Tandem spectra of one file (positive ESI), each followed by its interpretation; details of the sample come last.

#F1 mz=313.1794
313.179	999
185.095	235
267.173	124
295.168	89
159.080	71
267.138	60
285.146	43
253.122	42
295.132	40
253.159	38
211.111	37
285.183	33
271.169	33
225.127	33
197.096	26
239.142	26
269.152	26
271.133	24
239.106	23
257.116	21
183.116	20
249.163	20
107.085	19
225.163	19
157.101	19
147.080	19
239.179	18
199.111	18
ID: Composition C20H25O3+; not identified further. Retention 423 s.
Peaks: 107.085 C8H11+ | 147.080 C10H11O+ | 157.101 C12H13+ | 159.080 C11H11O+ | 183.116 C14H15+ | 185.095 C13H13O+ | 197.096 C14H13O+ | 199.111 C14H15O+ | 211.111 C15H15O+ | 225.127 C16H17O+ | 225.163 C17H21+ | 239.106 C16H15O2+ | 239.142 C17H19O+ | 239.179 C18H23+ | 249.163 C19H21+ | 257.116 C16H17O3+ | 267.138 C18H19O2+ | 267.173 C19H23O+ | 269.152 C18H21O2+ | 271.169 C18H23O2+ | 285.183 C19H25O2+ | 295.168 C20H23O2+ | 313.179 precursor

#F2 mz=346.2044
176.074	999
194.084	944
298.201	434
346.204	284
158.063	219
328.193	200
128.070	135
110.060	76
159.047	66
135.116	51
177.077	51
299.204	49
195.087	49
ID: Best ion formula, uncertain: C17H32NO4S+. Retention 427 s.
Peaks: 110.060 C6H8NO+ | 128.070 C6H10NO2+ | 135.116 C10H15+ | 158.063 C7H12NOS+ | 159.047 C7H11O2S+ | 176.074 C7H14NO2S+ | 194.084 C7H16NO3S+ | 298.201 C16H28NO4+ | 328.193 C17H30NO3S+ | 346.204 precursor

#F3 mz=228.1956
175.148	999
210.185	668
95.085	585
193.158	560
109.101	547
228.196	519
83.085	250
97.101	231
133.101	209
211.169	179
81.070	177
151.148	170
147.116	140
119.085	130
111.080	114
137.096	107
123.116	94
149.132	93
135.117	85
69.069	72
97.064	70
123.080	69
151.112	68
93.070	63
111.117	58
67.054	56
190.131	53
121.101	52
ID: Composition C13H26NO2+; not identified further. Retention 432 s.
Peaks: 67.054 C5H7+ | 69.069 C5H9+ | 81.070 C6H9+ | 83.085 C6H11+ | 93.070 C7H9+ | 95.085 C7H11+ | 97.064 C6H9O+ | 97.101 C7H13+ | 109.101 C8H13+ | 111.080 C7H11O+ | 111.117 C8H15+ | 119.085 C9H11+ | 121.101 C9H13+ | 123.080 C8H11O+ | 123.116 C9H15+ | 133.101 C10H13+ | 135.117 C10H15+ | 147.116 C11H15+ | 149.132 C11H17+ | 151.112 C10H15O+ | 151.148 C11H19+ | 175.148 C13H19+ | 193.158 C13H21O+ | 210.185 C13H24NO+ | 211.169 C13H23O2+ | 228.196 precursor

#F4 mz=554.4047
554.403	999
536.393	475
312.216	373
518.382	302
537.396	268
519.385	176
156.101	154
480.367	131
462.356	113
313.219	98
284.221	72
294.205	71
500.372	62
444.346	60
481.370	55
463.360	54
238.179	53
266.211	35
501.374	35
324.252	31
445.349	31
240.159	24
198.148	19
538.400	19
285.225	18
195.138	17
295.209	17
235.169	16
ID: Ion C31H56NO7+, likely [M+H]+ of C31H55NO7; structure open. Retention 433 s.
Peaks: 156.101 C8H14NO2+ | 198.148 C11H20NO2+ | 238.179 C14H24NO2+ | 240.159 C13H22NO3+ | 266.211 C16H28NO2+ | 284.221 C16H30NO3+ | 294.205 C17H28NO3+ | 312.216 C17H30NO4+ | 324.252 C19H34NO3+ | 444.346 C28H46NO3+ | 445.349 C25H49O6+ | 462.356 C28H48NO4+ | 480.367 C28H50NO5+ | 500.372 C31H50NO4+ | 518.382 C31H52NO5+ | 536.393 C31H54NO6+ | 554.403 precursor

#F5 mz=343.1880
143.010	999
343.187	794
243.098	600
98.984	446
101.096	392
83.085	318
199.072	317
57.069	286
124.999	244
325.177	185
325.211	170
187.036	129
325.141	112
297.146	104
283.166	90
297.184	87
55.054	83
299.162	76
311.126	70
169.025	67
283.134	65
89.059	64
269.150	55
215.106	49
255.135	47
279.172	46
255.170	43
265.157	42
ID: Ion C14H32O7P+, likely [M+H]+ of C14H31O7P; structure open. Retention 436 s.
Chance of each structure for C14H31O7P [M+H]+: 0.30 bis(2-butoxyethyl) 2-hydroxyethyl phosphate, CCCCOCCOP(=O)(OCCO)OCCOCCCC | 0.11 CCCCOCCOCCOP(=O)(O)OCCOCCCC (in silico) | 0.59 not listed
Peaks: 55.054 C4H7+ | 57.069 C4H9+ | 83.085 C6H11+ | 89.059 C4H9O2+ | 98.984 H4O4P+ | 101.096 C6H13O+ | 124.999 C2H6O4P+ | 143.010 C2H8O5P+ | 169.025 C4H10O5P+ | 187.036 C4H12O6P+ | 199.072 C6H16O5P+ | 243.098 C8H20O6P+ | 255.135 C10H24O5P+ | 255.170 C11H28O4P+ | 269.150 C11H26O5P+ | 279.172 C13H28O4P+ | 283.166 C12H28O5P+ | 325.177 C14H30O6P+ | 343.187 precursor

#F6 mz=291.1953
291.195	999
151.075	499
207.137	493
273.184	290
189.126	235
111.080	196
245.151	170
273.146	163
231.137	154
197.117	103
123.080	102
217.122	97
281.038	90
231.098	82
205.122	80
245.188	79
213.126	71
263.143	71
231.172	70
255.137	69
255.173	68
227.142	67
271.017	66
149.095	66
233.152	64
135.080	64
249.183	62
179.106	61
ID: Best ion formula, uncertain: C18H27O3+. Retention 447 s.
Peaks: 111.080 C7H11O+ | 123.080 C8H11O+ | 135.080 C9H11O+ | 149.095 C10H13O+ | 151.075 C9H11O2+ | 179.106 C11H15O2+ | 189.126 C13H17O+ | 197.117 C11H17O3+ | 205.122 C13H17O2+ | 207.137 C13H19O2+ | 213.126 C15H17O+ | 217.122 C14H17O2+ | 227.142 C16H19O+ | 231.137 C15H19O2+ | 233.152 C15H21O2+ | 245.188 C17H25O+ | 249.183 C16H25O2+ | 255.173 C18H23O+ | 273.184 C18H25O2+ | 291.195 precursor

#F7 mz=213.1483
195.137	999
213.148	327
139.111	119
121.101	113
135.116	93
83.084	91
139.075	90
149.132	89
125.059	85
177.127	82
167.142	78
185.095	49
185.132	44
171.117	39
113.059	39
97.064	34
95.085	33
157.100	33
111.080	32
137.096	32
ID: Ion C12H21O3+, likely [M+H]+ of C12H20O3; structure open. Retention 452 s.
Chance of each structure for C12H20O3 [M+H]+: 0.06 5-hexyl-4-hydroxy-3,5-dimethylfuran-2-one, CCCCCCC1(C)OC(=O)C(C)=C1O | 0.04 Alkyldihydropyrone D, CC1=C(O)CC(CCCC(C)C)OC1=O | 0.03 Alkyldihydropyrone C, CCC(C)CCC1CC(O)=C(C)C(=O)O1 | 0.87 not listed
Peaks: 121.101 C9H13+ | 125.059 C7H9O2+ | 135.116 C10H15+ | 139.075 C8H11O2+ | 139.111 C9H15O+ | 149.132 C11H17+ | 167.142 C11H19O+ | 177.127 C12H17O+ | 195.137 C12H19O2+ | 213.148 precursor

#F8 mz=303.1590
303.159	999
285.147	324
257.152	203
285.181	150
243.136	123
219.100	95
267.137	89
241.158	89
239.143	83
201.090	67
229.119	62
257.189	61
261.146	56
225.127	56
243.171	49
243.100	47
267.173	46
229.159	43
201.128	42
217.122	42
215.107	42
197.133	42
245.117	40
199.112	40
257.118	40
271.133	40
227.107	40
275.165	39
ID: Composition C18H23O4+; not identified further. Retention 454 s.
Peaks: 201.090 C13H13O2+ | 217.122 C14H17O2+ | 219.100 C13H15O3+ | 225.127 C16H17O+ | 229.159 C16H21O+ | 239.143 C17H19O+ | 241.158 C17H21O+ | 243.100 C15H15O3+ | 243.136 C16H19O2+ | 257.152 C17H21O2+ | 267.137 C18H19O2+ | 271.133 C17H19O3+ | 285.147 C18H21O3+ | 303.159 precursor

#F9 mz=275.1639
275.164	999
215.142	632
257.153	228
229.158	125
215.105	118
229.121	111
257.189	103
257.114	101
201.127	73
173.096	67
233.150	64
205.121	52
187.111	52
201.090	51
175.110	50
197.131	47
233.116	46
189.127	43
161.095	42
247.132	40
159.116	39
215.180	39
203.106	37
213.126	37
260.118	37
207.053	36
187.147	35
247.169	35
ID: Best ion formula, uncertain: C17H23O3+. Possibly formed in the source. Retention 454 s.
Peaks: 159.116 C12H15+ | 161.095 C11H13O+ | 173.096 C12H13O+ | 175.110 C12H15O+ | 187.111 C13H15O+ | 187.147 C14H19+ | 189.127 C13H17O+ | 197.131 C15H17+ | 201.090 C13H13O2+ | 201.127 C14H17O+ | 203.106 C13H15O2+ | 205.121 C13H17O2+ | 213.126 C15H17O+ | 215.105 C14H15O2+ | 215.142 C15H19O+ | 229.121 C15H17O2+ | 229.158 C16H21O+ | 233.116 C14H17O3+ | 247.132 C15H19O3+ | 247.169 C16H23O2+ | 257.153 C17H21O2+ | 275.164 precursor

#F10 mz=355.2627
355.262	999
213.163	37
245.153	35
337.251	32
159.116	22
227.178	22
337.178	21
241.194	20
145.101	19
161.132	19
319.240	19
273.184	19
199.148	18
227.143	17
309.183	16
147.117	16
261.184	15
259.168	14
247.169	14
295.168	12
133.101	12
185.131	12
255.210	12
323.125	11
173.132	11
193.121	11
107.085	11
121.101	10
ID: Composition C24H35O2+; not identified further. Retention 461 s.
Peaks: 107.085 C8H11+ | 121.101 C9H13+ | 133.101 C10H13+ | 145.101 C11H13+ | 147.117 C11H15+ | 159.116 C12H15+ | 161.132 C12H17+ | 173.132 C13H17+ | 185.131 C14H17+ | 193.121 C12H17O2+ | 199.148 C15H19+ | 213.163 C16H21+ | 227.178 C17H23+ | 241.194 C18H25+ | 245.153 C16H21O2+ | 247.169 C16H23O2+ | 255.210 C19H27+ | 259.168 C17H23O2+ | 261.184 C17H25O2+ | 273.184 C18H25O2+ | 319.240 C24H31+ | 337.251 C24H33O+ | 355.262 precursor

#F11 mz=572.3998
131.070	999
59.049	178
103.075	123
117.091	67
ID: Ion C27H58NO11+, likely [M+NH4]+ of C27H54O11; structure open. Likely class: Organooxygen compounds. Retention 468 s.
Chance of each structure for C27H54O11 [M+NH4]+: 0.21 CC(O)COC(C)COC(C)COC(C)COC(C)COC(C)COC(C)COC(C)COC(C)C(=O)O (in silico) | 0.06 CC(O)COC(C)COC(C)COC(C)C(=O)OC(C)COC(C)COC(C)COC(C)COC(C)CO | 0.04 CC(O)COC(C)COC(C)COC(C)COC(C)COC(C)COC(C)COC(C)COCCC(=O)O | 0.69 not listed
Peaks: 59.049 C3H7O+ | 103.075 C5H11O2+ | 117.091 C6H13O2+ | 131.070 C6H11O3+

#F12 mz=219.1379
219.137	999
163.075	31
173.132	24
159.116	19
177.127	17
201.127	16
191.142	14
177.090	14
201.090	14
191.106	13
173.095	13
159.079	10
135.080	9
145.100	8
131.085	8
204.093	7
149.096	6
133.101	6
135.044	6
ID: Composition C14H19O2+; not identified further. Retention 469 s.
Peaks: 131.085 C10H11+ | 133.101 C10H13+ | 135.044 C8H7O2+ | 135.080 C9H11O+ | 145.100 C11H13+ | 149.096 C10H13O+ | 159.079 C11H11O+ | 159.116 C12H15+ | 163.075 C10H11O2+ | 173.095 C12H13O+ | 173.132 C13H17+ | 177.090 C11H13O2+ | 177.127 C12H17O+ | 191.106 C12H15O2+ | 191.142 C13H19O+ | 201.127 C14H17O+ | 219.137 precursor

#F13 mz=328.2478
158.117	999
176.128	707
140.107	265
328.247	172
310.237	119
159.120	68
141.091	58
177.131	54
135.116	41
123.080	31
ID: Level 2: C18H33NO4 | [M+H]+ | CC(C)CC1NC(=O)CCCCCCCC(C)OC(=O)CC1O. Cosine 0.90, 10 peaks. Retention 471 s.
Peaks: 123.080 C8H11O+ | 135.116 C10H15+ | 140.107 C8H14NO+ | 158.117 C8H16NO2+ | 176.128 C8H18NO3+ | 310.237 C18H32NO3+ | 328.247 precursor

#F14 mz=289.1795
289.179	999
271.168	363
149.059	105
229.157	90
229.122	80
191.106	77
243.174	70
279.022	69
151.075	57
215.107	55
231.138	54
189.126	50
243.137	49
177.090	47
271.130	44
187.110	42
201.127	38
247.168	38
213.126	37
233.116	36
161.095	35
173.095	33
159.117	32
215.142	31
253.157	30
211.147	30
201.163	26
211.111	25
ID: Composition C18H25O3+; not identified further. Retention 475 s.
Peaks: 149.059 C9H9O2+ | 151.075 C9H11O2+ | 159.117 C12H15+ | 161.095 C11H13O+ | 173.095 C12H13O+ | 177.090 C11H13O2+ | 187.110 C13H15O+ | 189.126 C13H17O+ | 191.106 C12H15O2+ | 201.127 C14H17O+ | 201.163 C15H21+ | 211.111 C15H15O+ | 211.147 C16H19+ | 213.126 C15H17O+ | 215.142 C15H19O+ | 229.122 C15H17O2+ | 229.157 C16H21O+ | 231.138 C15H19O2+ | 233.116 C14H17O3+ | 243.137 C16H19O2+ | 243.174 C17H23O+ | 247.168 C16H23O2+ | 253.157 C18H21O+ | 271.168 C18H23O2+ | 289.179 precursor

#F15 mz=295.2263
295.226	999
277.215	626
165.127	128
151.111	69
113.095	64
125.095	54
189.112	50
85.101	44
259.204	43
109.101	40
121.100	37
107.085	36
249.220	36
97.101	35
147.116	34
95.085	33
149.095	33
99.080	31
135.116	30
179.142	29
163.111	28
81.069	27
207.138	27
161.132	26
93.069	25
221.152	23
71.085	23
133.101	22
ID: Ion C18H31O3+, likely [M+H]+ of C18H30O3; structure open. Retention 477 s.
Chance of each structure for C18H30O3 [M+H]+: 0.30 8-(5-hexylfuran-2-yl)octanoic acid, CCCCCCc1ccc(CCCCCCCC(=O)O)o1 | 0.70 not listed
Peaks: 81.069 C6H9+ | 85.101 C6H13+ | 93.069 C7H9+ | 95.085 C7H11+ | 97.101 C7H13+ | 99.080 C6H11O+ | 107.085 C8H11+ | 109.101 C8H13+ | 113.095 C7H13O+ | 121.100 C9H13+ | 125.095 C8H13O+ | 135.116 C10H15+ | 147.116 C11H15+ | 149.095 C10H13O+ | 151.111 C10H15O+ | 161.132 C12H17+ | 163.111 C11H15O+ | 165.127 C11H17O+ | 179.142 C12H19O+ | 207.138 C13H19O2+ | 249.220 C17H29O+ | 259.204 C18H27O+ | 277.215 C18H29O2+ | 295.226 precursor

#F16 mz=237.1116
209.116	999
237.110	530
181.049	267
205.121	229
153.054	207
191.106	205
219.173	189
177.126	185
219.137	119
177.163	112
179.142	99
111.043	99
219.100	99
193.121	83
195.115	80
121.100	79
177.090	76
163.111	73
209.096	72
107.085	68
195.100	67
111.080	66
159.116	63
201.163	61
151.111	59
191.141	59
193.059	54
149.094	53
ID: Composition C13H17O4+; not identified further. Retention 485 s.
Peaks: 107.085 C8H11+ | 111.043 C6H7O2+ | 111.080 C7H11O+ | 121.100 C9H13+ | 151.111 C10H15O+ | 153.054 C8H9O3+ | 159.116 C12H15+ | 163.111 C11H15O+ | 177.090 C11H13O2+ | 181.049 C9H9O4+ | 191.106 C12H15O2+ | 193.121 C12H17O2+ | 195.100 C11H15O3+ | 209.116 C12H17O3+ | 219.100 C13H15O3+ | 237.110 precursor

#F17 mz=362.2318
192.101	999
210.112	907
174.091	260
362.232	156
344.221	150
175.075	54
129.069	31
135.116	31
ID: Ion C21H32NO4+, likely [M+H]+ of C21H31NO4; structure open. Retention 486 s.
Peaks: 174.091 C11H12NO+ | 175.075 C11H11O2+ | 192.101 C11H14NO2+ | 210.112 C11H16NO3+ | 344.221 C21H30NO3+ | 362.232 precursor

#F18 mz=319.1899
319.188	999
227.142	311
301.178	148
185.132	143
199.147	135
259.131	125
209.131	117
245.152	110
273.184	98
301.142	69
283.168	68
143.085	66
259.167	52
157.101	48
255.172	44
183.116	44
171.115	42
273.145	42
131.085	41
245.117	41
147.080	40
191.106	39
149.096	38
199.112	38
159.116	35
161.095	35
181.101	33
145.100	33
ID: Composition C19H27O4+; not identified further. Retention 489 s.
Peaks: 131.085 C10H11+ | 143.085 C11H11+ | 145.100 C11H13+ | 147.080 C10H11O+ | 149.096 C10H13O+ | 157.101 C12H13+ | 159.116 C12H15+ | 161.095 C11H13O+ | 171.115 C13H15+ | 183.116 C14H15+ | 185.132 C14H17+ | 191.106 C12H15O2+ | 199.112 C14H15O+ | 199.147 C15H19+ | 209.131 C16H17+ | 227.142 C16H19O+ | 245.117 C15H17O3+ | 245.152 C16H21O2+ | 259.131 C16H19O3+ | 273.184 C18H25O2+ | 283.168 C19H23O2+ | 301.178 C19H25O3+ | 319.188 precursor

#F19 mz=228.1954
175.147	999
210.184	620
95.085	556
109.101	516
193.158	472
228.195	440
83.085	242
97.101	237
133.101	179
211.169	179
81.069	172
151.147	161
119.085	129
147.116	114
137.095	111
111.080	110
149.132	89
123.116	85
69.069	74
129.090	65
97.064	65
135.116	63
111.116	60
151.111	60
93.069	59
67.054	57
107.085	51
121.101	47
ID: Composition C13H26NO2+; not identified further. Retention 493 s.
Peaks: 67.054 C5H7+ | 69.069 C5H9+ | 81.069 C6H9+ | 83.085 C6H11+ | 93.069 C7H9+ | 95.085 C7H11+ | 97.064 C6H9O+ | 97.101 C7H13+ | 107.085 C8H11+ | 109.101 C8H13+ | 111.080 C7H11O+ | 111.116 C8H15+ | 119.085 C9H11+ | 121.101 C9H13+ | 123.116 C9H15+ | 129.090 C7H13O2+ | 133.101 C10H13+ | 135.116 C10H15+ | 147.116 C11H15+ | 149.132 C11H17+ | 151.111 C10H15O+ | 151.147 C11H19+ | 175.147 C13H19+ | 193.158 C13H21O+ | 210.184 C13H24NO+ | 211.169 C13H23O2+ | 228.195 precursor

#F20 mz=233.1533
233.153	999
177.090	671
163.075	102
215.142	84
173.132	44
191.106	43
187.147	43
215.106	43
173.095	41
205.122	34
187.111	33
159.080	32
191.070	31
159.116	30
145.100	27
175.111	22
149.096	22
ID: Composition C15H21O2+; not identified further. Retention 496 s.
Peaks: 145.100 C11H13+ | 159.080 C11H11O+ | 159.116 C12H15+ | 163.075 C10H11O2+ | 173.095 C12H13O+ | 173.132 C13H17+ | 177.090 C11H13O2+ | 187.111 C13H15O+ | 187.147 C14H19+ | 191.106 C12H15O2+ | 205.122 C13H17O2+ | 215.142 C15H19O+ | 233.153 precursor

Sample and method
Source given for the study: environmental samples
Instrument: LTQ Orbitrap Elite
Study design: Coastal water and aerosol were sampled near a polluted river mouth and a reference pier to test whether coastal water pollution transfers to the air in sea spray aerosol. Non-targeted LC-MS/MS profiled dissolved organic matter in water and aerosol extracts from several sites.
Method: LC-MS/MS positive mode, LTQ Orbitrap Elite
Site: Imperial Beach
Material: seawater or river water
Extract: PPL solid-phase extraction
Latitude and longitude as deposited: 32.58 N, 117.13 W
Setting: surf zone
Title: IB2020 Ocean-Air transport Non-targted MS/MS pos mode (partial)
